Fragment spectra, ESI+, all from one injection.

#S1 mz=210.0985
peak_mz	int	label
85.0288	12	C4H5O2+
87.0443	9	C4H7O2+
91.0546	6
99.0442	9	C5H7O2+
101.0599	7
107.0860	8
122.0602	7
126.0664	32	C5H8N3O+ loss of C3H4N2O
136.0755	11
136.1122	12
148.0752	8
148.1127	7
150.0545	7
150.0913	11
150.1279	11
154.0612	24	C6H8N3O2+ loss of C2H4N2
164.0703	34	C7H8N4O+•
164.1070	18
164.1431	17
167.0806	7
168.0651	7
182.0815	14
192.0294	6
192.0638	27
192.1010	47
192.1374	18
195.0753	201	C7H9N5O2+•
210.0982	999	C8H12N5O2+ precursor
Assignment: C8H12N5O2+; most likely C8H11N5O2 as [M+H]+. No structure assigned. Estimated probability 0.94. Observed at 1.8 min.

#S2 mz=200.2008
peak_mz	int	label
81.0703	7
83.0859	5
84.0814	37	C5H10N+
86.0969	31	C5H12N+
88.1125	6
93.0701	6
95.0860	56	C7H11+
97.1017	35	C7H13+
98.0969	62	C6H12N+
100.1125	213	C6H14N+
104.1074	91	C5H14NO+ loss of C7H12
112.1124	23	C7H14N+ loss of C5H12O
114.1278	8
116.1070	11
126.1279	336	C8H16N+ loss of C4H10O
128.1437	8
130.1230	37	C7H16NO+ loss of C5H10
140.1434	82	C9H18N+ loss of C3H8O
142.1594	13
146.9612	6
154.1591	33	C10H20N+ loss of C2H6O
168.1747	13
182.1902	51	C12H24N+ loss of H2O
200.2009	999	C12H26NO+ precursor
Assignment: Ion formula C12H26NO+; adduct and structure open. Estimated probability 0.98. Observed at 7.0 min.

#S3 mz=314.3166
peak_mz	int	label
75.0923	173	C3H11N2+
79.0550	61	C6H7+
81.0705	779	C6H9+
84.0814	87	C5H10N+
93.0702	28
95.0495	27
95.0860	218	C7H11+
107.0857	29
112.1124	203	C7H14N+
119.0857	39	C9H11+
121.1012	39
126.0912	31
129.1388	158	C7H17N2+
133.1013	29
137.1326	210	C10H17+
145.1015	34
146.1653	181	C7H20N3+
211.2175	28
233.1540	35
238.2160	36
243.2432	158	C14H31N2O+ loss of C4H9N
261.1106	40
269.1291	27
276.1914	29
279.1589	52
297.0884	58
297.1699	40
314.3165	999	C18H40N3O+ precursor
Assignment: C18H40N3O+; most likely C18H39N3O as [M+H]+. No structure assigned. Estimated probability 0.81. Observed at 8.0 min.

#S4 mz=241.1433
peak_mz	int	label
81.0706	108	C6H9+
93.0705	129	C7H9+
95.0860	153	C7H11+
105.0702	71	C8H9+
107.0859	381	C8H11+
109.1016	124
119.0858	204	C9H11+
121.1015	999
123.0807	158	C8H11O+
125.0963	387
133.1013	132
135.0810	65	C9H11O+
135.1170	994	C10H15+
145.1013	202
153.0912	58
153.1276	107
159.1170	145	C12H15+ loss of CH6O4
161.0964	89	C11H13O+ loss of C2H8O3
163.1118	476	C11H15O+ loss of C2H6O3
165.0910	124	C10H13O2+ loss of C3H8O2
167.0704	72	C9H11O3+ loss of C4H10O
177.1273	239	C12H17O+ loss of CH2O2 + H2O
179.1067	61	C11H15O2+ loss of C2H6O2
181.1224	344	C11H17O2+ loss of C2H4O2
195.1375	80
205.1224	532	C13H17O2+ loss of 2 H2O
223.1326	347
241.1436	513	C13H21O4+ precursor
Assignment: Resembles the [M+H]+ spectrum of 12-hydroxyjasmonic acid (O=C(O)CC1CCC(=O)C1CC=CCCO, m/z 227.1278); the precursor differs by +CH2. So [M+H]+ of C13H20O4. The formula is firmer than the structure. Observed at 8.0 min.

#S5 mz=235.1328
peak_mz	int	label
83.0498	22	C5H7O+
91.0547	25	C7H7+
93.0705	23	C7H9+
105.0702	38	C8H9+
107.0858	34	C8H11+
109.0652	44	C7H9O+
119.0857	57	C9H11+
123.0807	82	C8H11O+
131.0857	34	C10H11+
133.1012	54
135.0803	24	C9H11O+
137.0601	27	C8H9O2+ loss of C6H10O
143.0856	22	C11H11+ loss of C3H8O3
147.1169	77	C11H15+ loss of C3H4O3
149.0960	24	C10H13O+ loss of C4H6O2
151.0754	492	C9H11O2+ loss of C5H8O
161.0961	42	C11H13O+ loss of C3H6O2
161.1329	29	C12H17+ loss of C2H2O3
171.1171	28	C13H15+ loss of CH2O2 + H2O
175.0755	27
175.1118	94	C12H15O+ loss of C2H4O2
177.0910	545	C11H13O2+ loss of C3H6O
179.0704	22
189.0912	29
189.1275	84	C13H17O+ loss of CH2O2
193.1220	41
217.1223	88	C14H17O2+ loss of H2O
235.1327	999	C14H19O3+ precursor
Assignment: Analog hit: Dihydroartemisinin | CC1CCC2C(C)C(O)OC3OC4(C)CCC1C32OO4 | [M+H-2H2O]+ | delta -14.0157 | -CH2. That gives C14H19O3+. Treat the relationship as a lead only. Observed at 7.2 min.

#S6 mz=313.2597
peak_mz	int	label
81.0706	12
85.0655	15
93.0705	11
95.0861	12
96.0813	17	C6H10N+
97.0653	10
97.0765	13
102.0918	18	C5H12NO+
107.0859	14
140.1434	41	C9H18N+
152.1435	214	C10H18N+
153.1275	41	C10H17O+
170.1541	169	C10H20NO+
180.1497	13
183.1497	11
194.1654	19	C11H20N3+
195.1493	55	C11H19N2O+
198.1602	39	C10H20N3O+
212.1758	422	C11H22N3O+
236.2010	82	C15H26NO+ loss of CH7N3O
253.2276	115	C15H29N2O+ loss of CH4N2O
254.2115	165	C15H28NO2+ loss of CH5N3
277.1436	10
278.2227	31	C16H28N3O+ loss of H2O + NH3
279.2067	37
295.2488	14
296.2332	148	C16H30N3O2+ loss of NH3
313.2599	999	C16H33N4O2+ precursor
Assignment: C16H33N4O2+; most likely C16H32N4O2 as [M+H]+. No structure assigned. Estimated probability 0.96. Observed at 6.2 min.

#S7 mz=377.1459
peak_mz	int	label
75.0447	15	C3H7O2+
81.0342	21	C5H5O+
99.0445	56	C5H7O2+
138.0909	15
157.1015	15
162.0549	71
172.0869	112	C10H10N3+
197.0952	16
200.0822	26	C11H10N3O+
204.0655	26
216.0768	76	C11H10N3O2+
222.0757	37
239.1058	13
243.0876	999
267.1011	14
271.1286	14
285.1128	20
296.1211	15
303.1336	21
313.1141	44
314.1332	13
324.1146	14
331.1199	23
342.1292	20
359.1212	61
359.1611	22
360.1522	14
377.1437	922	C17H21N4O6+ precursor
Assignment: Formula C17H20N4O6, ion [M+H]+. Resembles Riboflavin (Cc1cc2nc3c(O)nc(=O)nc-3n(CC(O)C(O)C(O)CO)c2cc1C) but not peak for peak; possibly an isomer. Observed at 3.7 min.

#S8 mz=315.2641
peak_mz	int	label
79.0549	59	C6H7+
81.0705	729	C6H9+
87.0447	13
95.0860	220	C7H11+
98.0605	60	C5H8NO+
116.0707	13
126.0915	999	C7H12NO+
130.0864	28
137.1325	187	C10H17+
143.1179	236	C7H15N2O+
144.1020	58	C7H14NO2+
161.1285	173	C7H17N2O2+
205.0853	13
233.0815	12
251.0893	15
279.0857	12
280.1202	11
297.2536	40
298.1294	17
315.2641	844	C17H35N2O3+ precursor
Assignment: Ion formula C17H35N2O3+; adduct and structure open. Estimated probability 0.94. Observed at 2.9 min.

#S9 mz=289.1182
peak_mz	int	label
81.0706	25	C6H9+
119.0858	26	C9H11+
145.1011	26
157.1010	22	C12H13+
159.1168	25	C12H15+
175.1241	32	C11H15N2+
183.1165	26	C14H15+
185.1325	23	C14H17+
186.0549	33	C11H8NO2+
187.1115	27	C13H15O+
188.0945	33	C11H12N2O+•
197.1328	22
200.0711	22	C12H10NO2+ loss of C3H7NO2
201.1281	22	C14H17O+ loss of CN2O3
203.1187	43	C12H15N2O+ loss of C3H2O3
214.0733	33
225.1270	21
229.0967	34
229.1221	30
229.1583	27
243.1125	190
243.1378	52
243.1734	22
261.1239	87	C14H17N2O3+ loss of CO
271.1078	305	C15H15N2O3+ loss of H2O
271.1338	34
271.1679	61
289.1178	999	C15H17N2O4+ precursor
Assignment: C15H17N2O4+; most likely C15H16N2O4 as [M+H]+. No structure assigned. Estimated probability 0.95. Observed at 7.6 min.

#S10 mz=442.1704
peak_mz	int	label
269.1187	202	C17H17O3+
271.1344	186	C17H19O3+
273.1136	191	C16H17O4+
283.1344	200	C18H19O3+
287.1293	235	C17H19O4+
297.1133	239	C18H17O4+
297.1502	230	C19H21O3+
299.1294	225	C18H19O4+
301.1454	221	C18H21O4+
315.1241	365	C18H19O5+
315.1607	260	C19H23O4+
325.1451	223
333.1348	251	C18H21O6+
343.1187	423	C19H19O6+ loss of CH9NO4
343.1562	452
347.1135	244	C18H19O7+ loss of C2H9NO3
361.1297	766	C19H21O7+ loss of CH7NO3
361.1670	408
371.1129	227	C20H19O7+ loss of H9NO3
371.1512	304
379.1369	540
389.1236	530	C20H21O8+ loss of 2 H2O + NH3
389.1622	640
407.1353	999	C20H23O9+ loss of H2O + NH3
407.1743	589
424.2467	314
425.1360	477
425.1989	212
Assignment: C20H28NO10+; most likely C20H24O10 as [M+NH4]+. No structure assigned. Estimated probability 0.92. Observed at 4.6 min.

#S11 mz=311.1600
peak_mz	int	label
108.0812	57	C7H10N+
124.0761	113	C7H10NO+
133.1013	54
136.0757	525	C8H10NO+
153.1022	268	C8H13N2O+
159.0805	61	C11H11O+
161.0964	51	C11H13O+
176.1071	52	C11H14NO+
177.0913	51	C11H13O2+
204.1017	82	C12H14NO2+
204.1393	61	C13H18NO+
220.0974	49	C12H14NO3+ loss of C3H9NO2
232.1339	50	C14H18NO2+ loss of CH5NO3
247.1078	103	C13H15N2O3+ loss of C2H8O2
248.0919	106	C13H14NO4+ loss of C2H9NO
248.1290	55	C14H18NO3+ loss of CH5NO2
249.1245	69	C13H17N2O3+ loss of C2H6O2
251.0997	60
265.1183	163	C13H17N2O4+ loss of C2H6O
266.1015	86
275.1019	107
275.1374	53
276.0874	89
293.1134	430
293.1506	182	C15H21N2O4+ loss of H2O
294.0982	180
294.1377	67
311.1620	999	C15H23N2O5+ precursor
Assignment: Ion formula C15H23N2O5+; adduct and structure open. Another ion of the same compound would help confirm this. Estimated probability 0.91. Observed at 2.0 min.

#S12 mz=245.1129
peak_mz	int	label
83.0498	82	C5H7O+
84.0450	213	C4H6NO+
84.0814	289	C5H10N+
86.0971	138	C5H12N+
95.0496	93	C6H7O+
99.0445	273	C5H7O2+
110.0602	94	C6H8NO+
111.0444	110	C6H7O2+
113.0350	293	C4H5N2O2+
116.0710	171	C5H10NO2+
125.0600	93	C7H9O2+
126.0551	163	C6H8NO2+
128.0710	98	C6H10NO2+
129.1025	145	C6H13N2O+
138.0550	192	C7H8NO2+
140.0711	70	C7H10NO2+
167.0818	91	C8H11N2O2+ loss of C2H6O3
168.0658	66	C8H10NO3+ loss of C2H7NO2
173.0390	166
185.0922	97	C8H13N2O3+ loss of C2H4O2
186.0998	193
191.0496	77
195.1132	75
209.0927	66	C10H13N2O3+ loss of 2 H2O
227.1027	217	C10H15N2O4+ loss of H2O
227.1382	97
230.0901	120	C9H14N2O5+•
245.1140	999	C10H17N2O5+ precursor
Assignment: Ion formula C10H17N2O5+; adduct and structure open. Estimated probability 0.99. Observed at 0.8 min.

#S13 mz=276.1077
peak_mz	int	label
80.0500	11
81.0340	16
84.0449	31
96.0449	67	C5H6NO+
97.0288	24
98.0605	71	C5H8NO+
99.0445	26
109.0285	30
114.0551	15
126.0551	151	C6H8NO2+
127.0394	26
138.0550	999	C7H8NO2+
138.0904	14
144.0656	204	C6H10NO3+
152.0715	14
168.0657	136	C8H10NO3+
173.1294	14
186.0764	90	C8H12NO4+ loss of C3H6O3
186.0917	11
198.1129	15
216.1021	15
223.0969	12
230.1177	30
241.0704	19
241.1075	26
258.1125	23
258.1496	32
Assignment: Ion formula C11H18NO7+; adduct and structure open. Likely class: Organooxygen compounds. Estimated probability 1.00. Observed at 1.5 min.

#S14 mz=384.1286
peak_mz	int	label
83.0498	178	C5H7O+
99.0446	266	C5H7O2+
159.0813	160	C11H11O+
161.0449	273	C6H9O5+
213.0912	175	C14H13O2+
215.1072	173	C14H15O2+
231.1017	173	C14H15O3+
252.0727	565	C8H14NO8+
257.0815	201	C15H13O4+
275.0924	204	C15H15O5+
285.1129	164
302.1042	284	C16H16NO5+ loss of CH6O4
303.0872	380	C16H15O6+ loss of CH7NO3
320.1147	359	C16H18NO6+ loss of CH2O2 + H2O
321.1002	400
321.1409	165
331.0817	401	C17H15O7+ loss of 2 H2O + NH3
331.1181	379
339.1176	173
348.1094	289	C17H18NO7+ loss of 2 H2O
348.1458	187
349.0951	747
349.1320	350
366.1158	704
366.1622	579
367.1030	999	C17H19O9+ loss of NH3
367.1510	330
384.1272	564	C17H22NO9+ precursor
Assignment: Ion formula C17H22NO9+; adduct and structure open. Estimated probability 0.90. Observed at 1.9 min.

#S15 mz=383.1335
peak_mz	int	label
100.0760	547
157.1013	398	C12H13+
173.0958	399	C12H13O+
189.0906	477
203.1061	417
213.1273	421	C15H17O+
215.1063	479
227.1069	538	C15H15O2+
229.1223	525	C15H17O2+
231.1011	575
245.1171	492	C15H17O3+
255.1014	517	C16H15O3+
257.1172	529	C16H17O3+
259.0952	502
273.1123	852	C16H17O4+
291.1232	429	C16H19O5+ loss of C2H4O4
301.1072	707	C17H17O5+ loss of CH6O4
301.1434	504
319.1179	999	C17H19O6+ loss of CH2O2 + H2O
337.1269	470
347.1128	708	C18H19O7+ loss of 2 H2O
347.1503	571
348.1118	400
348.1487	594
365.1206	874
366.1160	396
366.1624	583
383.1371	423	C18H23O9+ precursor
Assignment: C18H23O9+; most likely C18H22O9 as [M+H]+. No structure assigned. Estimated probability 0.92. Observed at 4.0 min.

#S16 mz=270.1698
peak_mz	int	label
86.0606	174	C4H8NO+
87.0446	265	C4H7O2+
93.0704	279	C7H9+
98.0606	37	C5H8NO+
99.0445	754	C5H7O2+
103.0758	54	C5H11O2+
104.0710	717	C4H10NO2+
107.0859	32	C8H11+
121.1014	168
123.0807	31	C8H11O+
138.0913	30
149.0961	121	C10H13O+
167.1066	81	C10H15O2+
192.1380	39	C12H18NO+ loss of C2H6O3
196.1333	36	C11H18NO2+ loss of C3H6O2
202.1075	36	C9H16NO4+ loss of C5H8
206.1176	31	C12H16NO2+ loss of C2H8O2
208.1328	29
210.1489	106	C12H20NO2+ loss of C2H4O2
224.0913	31
224.1638	39
234.1496	35	C14H20NO2+ loss of 2 H2O
235.0957	41
252.0861	38
252.1223	88
252.1592	34
253.1028	38
270.1701	999	C14H24NO4+ precursor
Assignment: Ion formula C14H24NO4+; adduct and structure open. Estimated probability 1.00. Observed at 3.2 min.

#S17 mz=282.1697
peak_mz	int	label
80.0501	56	C5H6N+
94.0656	54	C6H8N+
105.0702	75	C8H9+
107.0858	66	C8H11+
111.0808	46	C7H11O+
126.0552	45	C6H8NO2+
131.0856	55	C10H11+
132.0810	73	C9H10N+
149.0961	238	C10H13O+
151.0754	240	C9H11O2+
160.0755	99
170.0813	48	C8H12NO3+
176.1068	65	C11H14NO+
178.0862	402	C10H12NO2+
190.1219	51
191.1066	147	C12H15O2+ loss of C3H9NO2
194.1177	313	C11H16NO2+ loss of C4H8O2
218.0816	45
218.1172	87
222.1121	98
224.0918	375	C11H14NO4+ loss of C4H10
236.1281	832	C13H18NO3+ loss of C2H6O
240.1227	167
264.0873	116
264.1236	114
264.1645	40
265.1174	47
282.1697	999	C15H24NO4+ precursor
Assignment: Ion formula C15H24NO4+; adduct and structure open. Estimated probability 1.00. Observed at 1.9 min.

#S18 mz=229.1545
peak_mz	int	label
81.0702	44	C6H9+
84.0445	50	C4H6NO+
86.0970	416	C5H12N+
93.0704	78	C7H9+
95.0494	54	C6H7O+
95.0857	46	C7H11+
105.0700	56	C8H9+
109.0645	68	C7H9O+
116.0710	611	C5H10NO2+
121.0650	38	C8H9O+
123.0438	48	C7H7O2+
123.0802	62	C8H11O+
137.0594	69	C8H9O2+ loss of C3H12N2O
139.0750	39	C8H11O2+ loss of C3H10N2O
140.0702	46	C7H10NO2+ loss of C4H11NO
147.0794	47
151.0387	47
151.0755	77	C9H11O2+ loss of C2H10N2O
155.0699	39	C8H11O3+ loss of C3H10N2
165.0543	61
165.0902	53
170.0265	54
183.1134	77	C9H15N2O2+ loss of C2H6O
183.1494	102	C10H19N2O+ loss of CH2O2
184.0968	44	C9H14NO3+ loss of C2H7N
193.0857	51
211.1104	43
229.1543	999	C11H21N2O3+ precursor
Assignment: C11H21N2O3+; most likely C11H20N2O3 as [M+H]+. No structure assigned. Likely class: Carboxylic acids and derivatives. Estimated probability 0.98. Observed at 2.1 min.

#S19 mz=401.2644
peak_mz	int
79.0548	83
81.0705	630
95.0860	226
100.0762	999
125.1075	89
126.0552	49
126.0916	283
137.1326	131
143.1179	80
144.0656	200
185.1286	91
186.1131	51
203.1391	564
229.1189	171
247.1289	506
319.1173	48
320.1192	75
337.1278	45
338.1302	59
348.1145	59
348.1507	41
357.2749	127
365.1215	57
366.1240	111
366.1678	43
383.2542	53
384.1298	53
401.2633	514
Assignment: Not annotated. Observed at 4.0 min.

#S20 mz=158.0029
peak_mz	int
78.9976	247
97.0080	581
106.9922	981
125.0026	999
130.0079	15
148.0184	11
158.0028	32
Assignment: No annotation. Observed at 1.0 min.

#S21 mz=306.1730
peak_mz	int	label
79.0548	14	C6H7+
81.0705	89	C6H9+
83.0861	118	C6H11+
85.0654	15	C5H9O+
93.0704	123	C7H9+
95.0860	51	C7H11+
97.0653	15	C6H9O+
97.1016	23	C7H13+
107.0859	92	C8H11+
109.1015	44	C8H13+
111.0808	68	C7H11O+
121.1014	71
123.1171	21	C9H15+
140.0376	999	C3H10NO3S+
149.1326	130	C11H17+
167.1432	14	C11H19O+
243.1381	12
271.1331	15
288.1654	13
289.1436	24
306.1748	39	C14H28NO4S+ precursor
Assignment: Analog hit: FA 11:1 amide of taurine | [M+H]+ | delta +14.0157 | +CH2. So [M+H]+ of C14H27NO4S. Most simply one more CH2 (methylated form or homolog), position undetermined. The link is tentative. Observed at 7.6 min.

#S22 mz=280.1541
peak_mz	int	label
95.0498	12	C6H7O+
111.0446	11	C6H7O2+
120.0810	45	C8H10N+
124.0759	11	C7H10NO+
162.0917	11	C10H12NO+
178.0864	12	C10H12NO2+
192.1019	12	C11H14NO2+ loss of C4H8O2
194.1178	10	C11H16NO2+ loss of C4H6O2
206.1180	15	C12H16NO2+ loss of C3H6O2
216.0661	17
216.1026	23	C13H14NO2+ loss of C2H8O2
216.1386	13	C14H18NO+ loss of CH2O2 + H2O
218.1181	23	C13H16NO2+ loss of C2H6O2
220.0613	11
220.0975	15	C12H14NO3+ loss of C3H8O
220.1327	13
221.0924	11
234.1111	27
234.1497	22	C14H20NO2+ loss of CH2O2
235.1100	12
236.0918	14	C12H14NO4+ loss of C3H8
244.0976	15
248.0928	16
262.0713	23
262.1089	43
262.1455	33	C15H20NO3+ loss of H2O
263.1030	19
280.1552	999	C15H22NO4+ precursor
Assignment: Ion formula C15H22NO4+; adduct and structure open. Estimated probability 0.99. Observed at 1.5 min.

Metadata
Source given for the study: environmental samples
Instrument: Q Exactive
Preparation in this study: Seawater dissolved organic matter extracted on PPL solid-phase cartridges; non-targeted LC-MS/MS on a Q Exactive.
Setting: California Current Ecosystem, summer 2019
Extract: PPL solid-phase extraction
Material: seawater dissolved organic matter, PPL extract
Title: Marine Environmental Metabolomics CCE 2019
